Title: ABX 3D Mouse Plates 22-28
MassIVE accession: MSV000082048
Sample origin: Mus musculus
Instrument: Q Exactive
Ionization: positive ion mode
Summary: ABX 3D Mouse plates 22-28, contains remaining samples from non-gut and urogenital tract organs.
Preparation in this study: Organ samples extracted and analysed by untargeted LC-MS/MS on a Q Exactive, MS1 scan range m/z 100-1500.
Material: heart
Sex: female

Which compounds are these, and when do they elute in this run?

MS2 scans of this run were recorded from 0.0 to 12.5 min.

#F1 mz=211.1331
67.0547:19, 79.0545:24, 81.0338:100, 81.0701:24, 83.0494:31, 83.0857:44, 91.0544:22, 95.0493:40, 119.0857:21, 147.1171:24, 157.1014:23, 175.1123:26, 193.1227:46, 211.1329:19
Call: Ion formula C12H19O3+; adduct and structure open. (p = 1.00). Eluted at 211 s.
Fragment ions: 67.0547 C5H7+ (loss of C7H12O3) | 79.0545 C6H7+ (loss of C6H12O3) | 81.0338 C5H5O+ (loss of C7H14O2) | 81.0701 C6H9+ (loss of C6H10O3) | 83.0494 C5H7O+ (loss of C7H12O2) | 83.0857 C6H11+ (loss of C6H8O3) | 91.0544 C7H7+ (loss of C5H12O3) | 95.0493 C6H7O+ (loss of C6H12O2) | 119.0857 C9H11+ (loss of C3H8O3) | 147.1171 C11H15+ (loss of CH2O2 + H2O) | 157.1014 C12H13+ (loss of 3 H2O) | 175.1123 C12H15O+ (loss of 2 H2O) | 193.1227 C12H17O2+ (loss of H2O) | 211.1329 C12H19O3+ precursor

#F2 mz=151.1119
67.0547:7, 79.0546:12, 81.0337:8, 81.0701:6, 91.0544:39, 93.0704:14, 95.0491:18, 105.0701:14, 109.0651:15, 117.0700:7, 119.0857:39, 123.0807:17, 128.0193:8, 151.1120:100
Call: Ion formula C10H15O+; adduct and structure open. (p = 1.00). Eluted at 222 s.
Fragment ions: 67.0547 C5H7+ (loss of C5H8O) | 79.0546 C6H7+ (loss of C4H8O) | 81.0337 C5H5O+ (loss of C5H10) | 81.0701 C6H9+ (loss of C4H6O) | 91.0544 C7H7+ (loss of C3H8O) | 93.0704 C7H9+ (loss of C3H6O) | 95.0491 C6H7O+ (loss of C4H8) | 105.0701 C8H9+ (loss of C2H6O) | 109.0651 C7H9O+ (loss of C3H6) | 117.0700 C9H9+ (loss of CH6O) | 119.0857 C9H11+ (loss of CH4O) | 123.0807 C8H11O+ (loss of C2H4) | 151.1120 C10H15O+ precursor

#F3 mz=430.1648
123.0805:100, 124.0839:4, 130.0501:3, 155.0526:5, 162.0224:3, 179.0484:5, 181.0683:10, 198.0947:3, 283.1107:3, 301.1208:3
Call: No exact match. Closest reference: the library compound, O=C(O)CNC(=O)C(CS)NC(=O)CCC(NCc1ccco1)C(=O)O ([M+H]+ 388.1173), shifted by +42.0470 (+C3H6). So [M+H]+ of C18H27N3O7S. The link is tentative. Eluted at 198 s.
Fragment ions: 123.0805 C8H11O+ | 130.0501 C5H8NO3+ | 155.0526 C8H11OS+ | 162.0224 C5H8NO3S+ | 181.0683 C10H13OS+ | 198.0947 C10H16NOS+ | 283.1107 C13H19N2O3S+ (loss of C5H9NO4) | 301.1208 C13H21N2O4S+ (loss of C5H7NO3)

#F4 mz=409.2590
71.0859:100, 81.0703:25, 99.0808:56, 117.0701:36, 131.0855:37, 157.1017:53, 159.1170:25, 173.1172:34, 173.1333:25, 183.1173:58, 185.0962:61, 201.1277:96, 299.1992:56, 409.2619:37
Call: Ion formula C23H37O6+; adduct and structure open. Likely class: Fatty Acyls. (p = 1.00). Eluted at 249 s.
Fragment ions: 71.0859 C5H11+ | 81.0703 C6H9+ | 99.0808 C6H11O+ | 117.0701 C9H9+ | 131.0855 C10H11+ | 157.1017 C12H13+ | 159.1170 C12H15+ | 173.1172 C9H17O3+ | 173.1333 C13H17+ | 183.1173 C14H15+ | 185.0962 C13H13O+ | 201.1277 C14H17O+ | 409.2619 C23H37O6+ precursor

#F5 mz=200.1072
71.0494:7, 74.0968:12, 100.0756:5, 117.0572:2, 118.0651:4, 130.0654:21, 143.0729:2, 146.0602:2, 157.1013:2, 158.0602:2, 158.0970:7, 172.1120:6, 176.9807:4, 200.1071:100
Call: Ion formula C13H14NO+; adduct and structure open. Likely class: Indoles and derivatives. (p = 0.99). Eluted at 228 s.
Fragment ions: 71.0494 C4H7O+ (loss of C9H7N) | 100.0756 C5H10NO+ (loss of C8H4) | 117.0572 C8H7N+• | 118.0651 C8H8N+ (loss of C5H6O) | 130.0654 C9H8N+ (loss of C4H6O) | 143.0729 C10H9N+• | 146.0602 C9H8NO+ (loss of C4H6) | 157.1013 C12H13+ (loss of HNCO) | 158.0602 C10H8NO+ (loss of C3H6) | 158.0970 C11H12N+ (loss of C2H2O) | 172.1120 C12H14N+ (loss of CO) | 200.1071 C13H14NO+ precursor

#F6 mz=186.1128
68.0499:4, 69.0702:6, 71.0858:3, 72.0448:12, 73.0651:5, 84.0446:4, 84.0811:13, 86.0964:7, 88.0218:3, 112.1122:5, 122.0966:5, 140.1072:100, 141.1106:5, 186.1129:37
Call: Level 3: related to the [M+H]+ ion of 2-methyl-2-(piperidin-1-yl)propanoic acid, CC(C)(C(=O)O)N1CCCCC1, with +O -H2 (+13.9793 Da). Formula C9H15NO3, [M+H]+. The scaffold is a hypothesis. Eluted at 154 s.
Fragment ions: 69.0702 C5H9+ (loss of C4H7NO3) | 72.0448 C3H6NO+ (loss of C6H10O2) | 84.0446 C4H6NO+ (loss of C5H10O2) | 84.0811 C5H10N+ (loss of C4H6O3) | 86.0964 C5H12N+ (loss of C4H4O3) | 140.1072 C8H14NO+ (loss of CH2O2) | 186.1129 C9H16NO3+ precursor

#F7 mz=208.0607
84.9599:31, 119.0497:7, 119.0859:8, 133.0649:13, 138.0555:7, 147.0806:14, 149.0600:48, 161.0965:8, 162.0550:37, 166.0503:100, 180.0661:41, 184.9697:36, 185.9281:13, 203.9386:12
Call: Ion formula C10H10NO4+; adduct and structure open. (p = 0.99). Eluted at 155 s.
Fragment ions: 119.0497 C8H7O+ (loss of C2H3NO3) | 133.0649 C9H9O+ (loss of CHNO3) | 138.0555 C7H8NO2+ (loss of C3H2O2) | 149.0600 C9H9O2+ (loss of CHNO2) | 162.0550 C9H8NO2+ (loss of CH2O2) | 166.0503 C8H8NO3+ (loss of C2H2O) | 180.0661 C9H10NO3+ (loss of CO)

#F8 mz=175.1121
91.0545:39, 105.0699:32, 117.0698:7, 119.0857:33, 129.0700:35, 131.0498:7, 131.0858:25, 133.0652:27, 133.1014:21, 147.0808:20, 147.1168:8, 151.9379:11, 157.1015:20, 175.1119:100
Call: Ion formula C12H15O+; adduct and structure open. (p = 1.00). Eluted at 188 s.
Fragment ions: 91.0545 C7H7+ (loss of C5H8O) | 105.0699 C8H9+ (loss of C4H6O) | 117.0698 C9H9+ (loss of C3H6O) | 119.0857 C9H11+ (loss of C3H4O) | 129.0700 C10H9+ (loss of C2H6O) | 131.0498 C9H7O+ (loss of C3H8) | 131.0858 C10H11+ (loss of C2H4O) | 133.0652 C9H9O+ (loss of C3H6) | 133.1014 C10H13+ (loss of C2H2O) | 147.0808 C10H11O+ (loss of C2H4) | 147.1168 C11H15+ (loss of CO) | 157.1015 C12H13+ (loss of H2O) | 175.1119 C12H15O+ precursor

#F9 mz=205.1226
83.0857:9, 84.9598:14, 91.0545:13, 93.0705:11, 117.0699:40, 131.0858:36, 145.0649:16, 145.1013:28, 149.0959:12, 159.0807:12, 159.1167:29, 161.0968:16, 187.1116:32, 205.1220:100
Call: Ion formula C13H17O2+; adduct and structure open. (p = 1.00). Eluted at 195 s.
Fragment ions: 83.0857 C6H11+ (loss of C7H6O2) | 91.0545 C7H7+ (loss of C6H10O2) | 93.0705 C7H9+ (loss of C6H8O2) | 117.0699 C9H9+ (loss of C4H8O2) | 131.0858 C10H11+ (loss of C3H6O2) | 145.0649 C10H9O+ (loss of C3H8O) | 145.1013 C11H13+ (loss of C2H4O2) | 149.0959 C10H13O+ (loss of C3H4O) | 159.0807 C11H11O+ (loss of C2H6O) | 159.1167 C12H15+ (loss of CH2O2) | 161.0968 C11H13O+ (loss of C2H4O) | 187.1116 C13H15O+ (loss of H2O) | 205.1220 C13H17O2+ precursor

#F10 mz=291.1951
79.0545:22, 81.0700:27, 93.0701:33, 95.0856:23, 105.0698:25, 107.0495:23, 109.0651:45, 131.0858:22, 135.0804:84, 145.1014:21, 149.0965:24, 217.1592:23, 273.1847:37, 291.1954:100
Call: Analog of FA 18:4;O; mass difference -2.0157, -H2. That gives C18H26O3 ([M+H]+). Treat the relationship as a lead only. Eluted at 270 s.
Fragment ions: 79.0545 C6H7+ | 81.0700 C6H9+ | 93.0701 C7H9+ (loss of C11H18O3) | 95.0856 C7H11+ (loss of C11H16O3) | 105.0698 C8H9+ (loss of C10H18O3) | 107.0495 C7H7O+ (loss of C11H20O2) | 109.0651 C7H9O+ (loss of C11H18O2) | 131.0858 C10H11+ (loss of C8H16O3) | 135.0804 C9H11O+ (loss of C9H16O2) | 145.1014 C11H13+ (loss of C7H14O3) | 149.0965 C10H13O+ (loss of C8H14O2) | 273.1847 C18H25O2+ (loss of H2O) | 291.1954 C18H27O3+ precursor

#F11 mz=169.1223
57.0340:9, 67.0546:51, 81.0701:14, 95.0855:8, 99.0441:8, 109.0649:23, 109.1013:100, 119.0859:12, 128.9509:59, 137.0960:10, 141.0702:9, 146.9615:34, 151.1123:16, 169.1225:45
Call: Ion formula C10H17O2+; adduct and structure open. (p = 0.99). Eluted at 222 s.
Fragment ions: 57.0340 C3H5O+ (loss of C7H12O) | 67.0546 C5H7+ (loss of C5H10O2) | 81.0701 C6H9+ (loss of C4H8O2) | 95.0855 C7H11+ (loss of C3H6O2) | 99.0441 C5H7O2+ (loss of C5H10) | 109.0649 C7H9O+ (loss of C3H8O) | 109.1013 C8H13+ (loss of C2H4O2) | 119.0859 C9H11+ (loss of CH6O2) | 137.0960 C9H13O+ (loss of CH4O) | 151.1123 C10H15O+ (loss of H2O) | 169.1225 C10H17O2+ precursor

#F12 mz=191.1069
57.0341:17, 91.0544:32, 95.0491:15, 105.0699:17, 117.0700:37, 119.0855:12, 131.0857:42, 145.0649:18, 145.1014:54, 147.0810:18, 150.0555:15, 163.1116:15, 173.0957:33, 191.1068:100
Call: Ion formula C12H15O2+; adduct and structure open. (p = 1.00). Eluted at 160 s.
Fragment ions: 57.0341 C3H5O+ (loss of C9H10O) | 91.0544 C7H7+ (loss of C5H8O2) | 95.0491 C6H7O+ (loss of C6H8O) | 105.0699 C8H9+ (loss of C4H6O2) | 117.0700 C9H9+ (loss of C3H6O2) | 119.0855 C9H11+ (loss of C3H4O2) | 131.0857 C10H11+ (loss of C2H4O2) | 145.0649 C10H9O+ (loss of C2H6O) | 145.1014 C11H13+ (loss of CH2O2) | 147.0810 C10H11O+ (loss of C2H4O) | 163.1116 C11H15O+ (loss of CO) | 173.0957 C12H13O+ (loss of H2O) | 191.1068 C12H15O2+ precursor

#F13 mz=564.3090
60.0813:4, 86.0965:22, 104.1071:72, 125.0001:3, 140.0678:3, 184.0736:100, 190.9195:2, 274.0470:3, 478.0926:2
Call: Ion formula C28H48NNaO7P+; adduct and structure open. Likely class: Glycerophospholipids. (p = 0.98). Eluted at 262 s.
Fragment ions: 60.0813 C3H10N+ | 86.0965 C5H12N+ | 104.1071 C5H14NO+

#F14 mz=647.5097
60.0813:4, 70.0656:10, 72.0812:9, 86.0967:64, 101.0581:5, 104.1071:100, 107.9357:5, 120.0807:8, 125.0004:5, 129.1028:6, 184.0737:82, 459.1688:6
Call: Fragments are those of a sphingomyelin. Mass fits SM 30:1;O2, C35H71N2O6P, as [M+H]+. Eluted at 225 s.
Fragment ions: 60.0813 C3H10N+ | 70.0656 C4H8N+ | 72.0812 C4H10N+ | 86.0967 C5H12N+ | 104.1071 C5H14NO+ | 120.0807 C8H10N+ | 125.0004 C2H6O4P+ | 129.1028 C6H13N2O+ | 184.0737 C5H15NO4P+

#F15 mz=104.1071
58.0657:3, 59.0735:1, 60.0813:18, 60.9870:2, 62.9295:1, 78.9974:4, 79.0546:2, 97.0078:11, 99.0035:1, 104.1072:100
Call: C5H14NO, seen as [M]+; assigned to Choline, C[N+](C)(C)CCO. Likely class: Organonitrogen compounds. (p = 0.95). Eluted at 172 s.
Fragment ions: 58.0657 C3H8N+ dimethyliminium | 60.0813 C3H10N+ protonated trimethylamine | 104.1072 C5H14NO+ precursor
Structure candidates for C5H14NO [M]+, most likely first: 95% Choline, C[N+](C)(C)CCO | 5% not listed

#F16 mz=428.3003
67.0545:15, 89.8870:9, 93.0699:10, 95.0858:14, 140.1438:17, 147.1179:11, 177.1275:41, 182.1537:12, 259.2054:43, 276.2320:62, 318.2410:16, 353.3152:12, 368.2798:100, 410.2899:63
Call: Best ion formula, uncertain: C23H42NO6+. (p = 0.66). Eluted at 246 s.
Fragment ions: 67.0545 C5H7+ | 93.0699 C7H9+ | 95.0858 C7H11+ | 140.1438 C9H18N+ | 147.1179 C11H15+ | 177.1275 C12H17O+ | 182.1537 C11H20NO+ | 276.2320 C18H30NO+ (loss of C5H12O5) | 368.2798 C21H38NO4+ (loss of C2H4O2) | 410.2899 C23H40NO5+ (loss of H2O)

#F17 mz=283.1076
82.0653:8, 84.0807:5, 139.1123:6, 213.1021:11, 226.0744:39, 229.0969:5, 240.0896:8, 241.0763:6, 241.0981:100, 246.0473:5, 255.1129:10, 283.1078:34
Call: Best ion formula, uncertain: C16H15N2O3+. Another ion of the same compound would help confirm this. (p = 0.84). Eluted at 213 s.
Fragment ions: 82.0653 C5H8N+ | 213.1021 C13H13N2O+ (loss of C3H2O2) | 226.0744 C13H10N2O2+• | 229.0969 C13H13N2O2+ (loss of C3H2O) | 241.0981 C14H13N2O2+ (loss of C2H2O) | 255.1129 C15H15N2O2+ (loss of CO) | 283.1078 C16H15N2O3+ precursor

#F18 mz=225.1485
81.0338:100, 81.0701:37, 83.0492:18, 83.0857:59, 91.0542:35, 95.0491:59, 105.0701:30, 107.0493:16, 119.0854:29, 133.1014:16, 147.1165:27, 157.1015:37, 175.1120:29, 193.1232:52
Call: Ion C13H21O3+, likely [M+H]+ of C13H20O3; structure open. (p = 0.96). Eluted at 264 s.
Fragment ions: 81.0338 C5H5O+ (loss of C8H16O2) | 81.0701 C6H9+ (loss of C7H12O3) | 83.0492 C5H7O+ (loss of C8H14O2) | 83.0857 C6H11+ (loss of C7H10O3) | 91.0542 C7H7+ (loss of C6H14O3) | 95.0491 C6H7O+ (loss of C7H14O2) | 105.0701 C8H9+ (loss of C5H12O3) | 107.0493 C7H7O+ (loss of C6H14O2) | 119.0854 C9H11+ (loss of C4H10O3) | 133.1014 C10H13+ (loss of C3H8O3) | 147.1165 C11H15+ (loss of C2H6O3) | 157.1015 C12H13+ (loss of CH8O3) | 175.1120 C12H15O+ (loss of CH6O2) | 193.1232 C12H17O2+ (loss of CH4O)
Structure candidates for C13H20O3 [M+H]+, most likely first: 32% methyl 8-(furan-2-yl)octanoate, COC(=O)CCCCCCCc1ccco1 | 4% 1-(furan-2-yl)-6-methoxy-6-methylheptan-3-one, COC(C)(C)CCC(=O)CCc1ccco1 | 64% not listed

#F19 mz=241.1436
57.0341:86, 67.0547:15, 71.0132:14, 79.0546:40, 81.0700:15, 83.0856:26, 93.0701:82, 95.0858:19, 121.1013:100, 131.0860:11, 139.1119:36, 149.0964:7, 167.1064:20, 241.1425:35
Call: Ion formula C13H21O4+; adduct and structure open. (p = 0.99). Eluted at 211 s.
Fragment ions: 57.0341 C3H5O+ (loss of C10H16O3) | 67.0547 C5H7+ (loss of C8H14O4) | 71.0132 C3H3O2+ (loss of C10H18O2) | 79.0546 C6H7+ (loss of C7H14O4) | 81.0700 C6H9+ (loss of C7H12O4) | 83.0856 C6H11+ (loss of C7H10O4) | 93.0701 C7H9+ (loss of C6H12O4) | 95.0858 C7H11+ (loss of C6H10O4) | 121.1013 C9H13+ (loss of C4H8O4) | 131.0860 C10H11+ (loss of C3H10O4) | 139.1119 C9H15O+ (loss of C4H6O3) | 149.0964 C10H13O+ (loss of C3H8O3) | 167.1064 C10H15O2+ (loss of C3H6O2) | 241.1425 C13H21O4+ precursor

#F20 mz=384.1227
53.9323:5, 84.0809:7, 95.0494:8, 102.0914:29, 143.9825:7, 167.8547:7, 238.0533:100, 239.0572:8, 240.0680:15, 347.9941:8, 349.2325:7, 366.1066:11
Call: Ion C16H22N3O6S+, likely [M+H]+ of C16H21N3O6S; structure open. Likely class: Carboxylic acids and derivatives. (p = 0.92). Eluted at 154 s.
Fragment ions: 84.0809 C5H10N+ | 95.0494 C6H7O+ | 102.0914 C5H12NO+ | 238.0533 C11H12NO3S+ (loss of C5H10N2O3) | 240.0680 C11H14NO3S+ (loss of C5H8N2O3)

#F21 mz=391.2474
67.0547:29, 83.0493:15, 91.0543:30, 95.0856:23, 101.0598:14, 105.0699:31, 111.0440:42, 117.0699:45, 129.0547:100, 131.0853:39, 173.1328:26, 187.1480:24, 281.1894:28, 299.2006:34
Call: Ion formula C23H35O5+; adduct and structure open. (p = 0.99). Eluted at 271 s.
Fragment ions: 67.0547 C5H7+ | 83.0493 C5H7O+ | 91.0543 C7H7+ | 95.0856 C7H11+ | 101.0598 C5H9O2+ | 105.0699 C8H9+ | 111.0440 C6H7O2+ | 117.0699 C9H9+ | 129.0547 C6H9O3+ | 131.0853 C10H11+ | 173.1328 C13H17+ | 187.1480 C14H19+ | 281.1894 C20H25O+ (loss of C3H10O4) | 299.2006 C20H27O2+ (loss of C3H8O3)

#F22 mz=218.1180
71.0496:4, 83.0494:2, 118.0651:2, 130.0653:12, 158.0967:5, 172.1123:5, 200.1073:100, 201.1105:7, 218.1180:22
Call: Ion C13H16NO2+, likely [M+H]+ of C13H15NO2; structure open. (p = 0.98). Eluted at 228 s.
Fragment ions: 71.0496 C4H7O+ (loss of C9H9NO) | 130.0653 C9H8N+ (loss of C4H8O2) | 158.0967 C11H12N+ (loss of C2H4O2) | 172.1123 C12H14N+ (loss of CH2O2) | 200.1073 C13H14NO+ (loss of H2O) | 218.1180 C13H16NO2+ precursor
Structure candidates for C13H15NO2 [M+H]+, most likely first: 15% 4-(1H-indol-3-yl)-3-methylbutanoic acid, CC(CC(=O)O)Cc1c[nH]c2ccccc12 | 11% 1-hydroxy-1-(1H-indol-3-yl)-3-methylbutan-2-one, CC(C)C(=O)C(O)c1c[nH]c2ccccc12 | 74% not listed

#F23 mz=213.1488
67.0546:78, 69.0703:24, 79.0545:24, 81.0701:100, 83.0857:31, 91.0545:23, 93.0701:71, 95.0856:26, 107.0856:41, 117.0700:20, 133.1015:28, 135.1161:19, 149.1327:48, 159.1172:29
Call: Ion formula C12H21O3+; adduct and structure open. (p = 1.00). Eluted at 263 s.
Fragment ions: 67.0546 C5H7+ (loss of C7H14O3) | 69.0703 C5H9+ (loss of C7H12O3) | 79.0545 C6H7+ (loss of C6H14O3) | 81.0701 C6H9+ (loss of C6H12O3) | 83.0857 C6H11+ (loss of C6H10O3) | 91.0545 C7H7+ (loss of C5H14O3) | 93.0701 C7H9+ (loss of C5H12O3) | 95.0856 C7H11+ (loss of C5H10O3) | 107.0856 C8H11+ (loss of C4H10O3) | 117.0700 C9H9+ (loss of C3H12O3) | 133.1015 C10H13+ (loss of C2H8O3) | 135.1161 C10H15+ (loss of C2H6O3) | 149.1327 C11H17+ (loss of CH2O2 + H2O) | 159.1172 C12H15+ (loss of 3 H2O)

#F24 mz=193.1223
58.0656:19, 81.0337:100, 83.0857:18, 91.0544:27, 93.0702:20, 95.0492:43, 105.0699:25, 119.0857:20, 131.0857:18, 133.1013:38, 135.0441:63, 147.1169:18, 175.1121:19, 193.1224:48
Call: Ion formula C12H17O2+; adduct and structure open. Possibly formed in the source. (p = 0.98). Eluted at 267 s.
Fragment ions: 81.0337 C5H5O+ (loss of C7H12O) | 83.0857 C6H11+ (loss of C6H6O2) | 91.0544 C7H7+ (loss of C5H10O2) | 93.0702 C7H9+ (loss of C5H8O2) | 95.0492 C6H7O+ (loss of C6H10O) | 105.0699 C8H9+ (loss of C4H8O2) | 119.0857 C9H11+ (loss of C3H6O2) | 131.0857 C10H11+ (loss of C2H6O2) | 133.1013 C10H13+ (loss of C2H4O2) | 135.0441 C8H7O2+ (loss of C4H10) | 147.1169 C11H15+ (loss of CH2O2) | 175.1121 C12H15O+ (loss of H2O) | 193.1224 C12H17O2+ precursor

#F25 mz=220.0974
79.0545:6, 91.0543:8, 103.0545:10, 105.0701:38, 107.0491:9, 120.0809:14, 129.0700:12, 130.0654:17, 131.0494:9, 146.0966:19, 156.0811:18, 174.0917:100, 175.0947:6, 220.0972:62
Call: Ion formula C12H14NO3+; adduct and structure open. Likely class: Carboxylic acids and derivatives. (p = 0.99). Eluted at 171 s.
Fragment ions: 79.0545 C6H7+ (loss of C6H7NO3) | 91.0543 C7H7+ (loss of C5H7NO3) | 103.0545 C8H7+ (loss of C4H7NO3) | 105.0701 C8H9+ (loss of C4H5NO3) | 107.0491 C7H7O+ (loss of C5H7NO2) | 120.0809 C8H10N+ (loss of C4H4O3) | 129.0700 C10H9+ (loss of C2H5NO3) | 130.0654 C9H8N+ (loss of C3H6O3) | 131.0494 C9H7O+ (loss of C3H7NO2) | 146.0966 C10H12N+ (loss of C2H2O3) | 156.0811 C11H10N+ (loss of CH2O2 + H2O) | 174.0917 C11H12NO+ (loss of CH2O2) | 220.0972 C12H14NO3+ precursor

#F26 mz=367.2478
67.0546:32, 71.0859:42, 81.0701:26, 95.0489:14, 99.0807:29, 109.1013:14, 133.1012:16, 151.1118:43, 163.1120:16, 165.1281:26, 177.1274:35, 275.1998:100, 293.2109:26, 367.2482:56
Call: Ion formula C21H35O5+; adduct and structure open. (p = 1.00). Eluted at 269 s.
Fragment ions: 67.0546 C5H7+ | 71.0859 C5H11+ | 81.0701 C6H9+ | 95.0489 C6H7O+ | 99.0807 C6H11O+ | 109.1013 C8H13+ | 133.1012 C10H13+ | 151.1118 C10H15O+ | 163.1120 C11H15O+ | 165.1281 C11H17O+ | 177.1274 C12H17O+ (loss of C9H18O4) | 275.1998 C18H27O2+ (loss of C3H8O3) | 293.2109 C18H29O3+ (loss of C3H6O2) | 367.2482 C21H35O5+ precursor

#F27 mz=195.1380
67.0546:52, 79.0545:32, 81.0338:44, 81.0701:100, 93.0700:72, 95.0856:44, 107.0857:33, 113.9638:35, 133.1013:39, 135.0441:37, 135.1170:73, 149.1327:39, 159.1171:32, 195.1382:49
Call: Ion formula C12H19O2+; adduct and structure open. (p = 1.00). Eluted at 262 s.
Fragment ions: 67.0546 C5H7+ (loss of C7H12O2) | 79.0545 C6H7+ (loss of C6H12O2) | 81.0338 C5H5O+ (loss of C7H14O) | 81.0701 C6H9+ (loss of C6H10O2) | 93.0700 C7H9+ (loss of C5H10O2) | 95.0856 C7H11+ (loss of C5H8O2) | 107.0857 C8H11+ (loss of C4H8O2) | 133.1013 C10H13+ (loss of C2H6O2) | 135.1170 C10H15+ (loss of C2H4O2) | 149.1327 C11H17+ (loss of CH2O2) | 159.1171 C12H15+ (loss of 2 H2O) | 195.1382 C12H19O2+ precursor

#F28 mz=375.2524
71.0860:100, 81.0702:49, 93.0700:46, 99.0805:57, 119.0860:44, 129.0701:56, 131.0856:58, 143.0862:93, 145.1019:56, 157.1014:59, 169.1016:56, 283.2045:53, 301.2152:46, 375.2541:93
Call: Ion formula C23H35O4+; adduct and structure open. (p = 1.00). Eluted at 267 s.
Fragment ions: 71.0860 C5H11+ | 81.0702 C6H9+ | 93.0700 C7H9+ | 99.0805 C6H11O+ | 119.0860 C9H11+ | 129.0701 C10H9+ | 131.0856 C10H11+ | 143.0862 C11H11+ | 145.1019 C11H13+ | 157.1014 C12H13+ | 169.1016 C13H13+ | 301.2152 C20H29O2+ (loss of C3H6O2) | 375.2541 C23H35O4+ precursor

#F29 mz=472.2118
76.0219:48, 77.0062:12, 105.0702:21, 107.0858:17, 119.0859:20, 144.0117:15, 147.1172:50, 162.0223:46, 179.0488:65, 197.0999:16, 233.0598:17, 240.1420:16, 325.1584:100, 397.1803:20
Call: Ion C21H34N3O7S+, likely [M+H]+ of C21H33N3O7S; structure open. Likely class: Carboxylic acids and derivatives. (p = 0.91). Eluted at 230 s.
Fragment ions: 76.0219 C2H6NS+ | 77.0062 C2H5OS+ | 105.0702 C8H9+ | 107.0858 C8H11+ | 119.0859 C9H11+ | 144.0117 C5H6NO2S+ | 147.1172 C11H15+ | 162.0223 C5H8NO3S+ | 197.0999 C11H17OS+ | 240.1420 C13H22NOS+ | 325.1584 C16H25N2O3S+ (loss of C5H9NO4) | 397.1803 C19H29N2O5S+ (loss of C2H5NO2)

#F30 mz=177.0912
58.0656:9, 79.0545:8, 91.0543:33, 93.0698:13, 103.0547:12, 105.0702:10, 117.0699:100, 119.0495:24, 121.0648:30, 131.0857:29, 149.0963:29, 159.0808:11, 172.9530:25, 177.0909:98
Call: Ion formula C11H13O2+; adduct and structure open. (p = 1.00). Eluted at 183 s.
Fragment ions: 79.0545 C6H7+ (loss of C5H6O2) | 91.0543 C7H7+ (loss of C4H6O2) | 93.0698 C7H9+ (loss of C4H4O2) | 103.0547 C8H7+ (loss of C3H6O2) | 105.0702 C8H9+ (loss of C3H4O2) | 117.0699 C9H9+ (loss of C2H4O2) | 119.0495 C8H7O+ (loss of C3H6O) | 121.0648 C8H9O+ (loss of C3H4O) | 131.0857 C10H11+ (loss of CH2O2) | 149.0963 C10H13O+ (loss of CO) | 159.0808 C11H11O+ (loss of H2O) | 177.0909 C11H13O2+ precursor
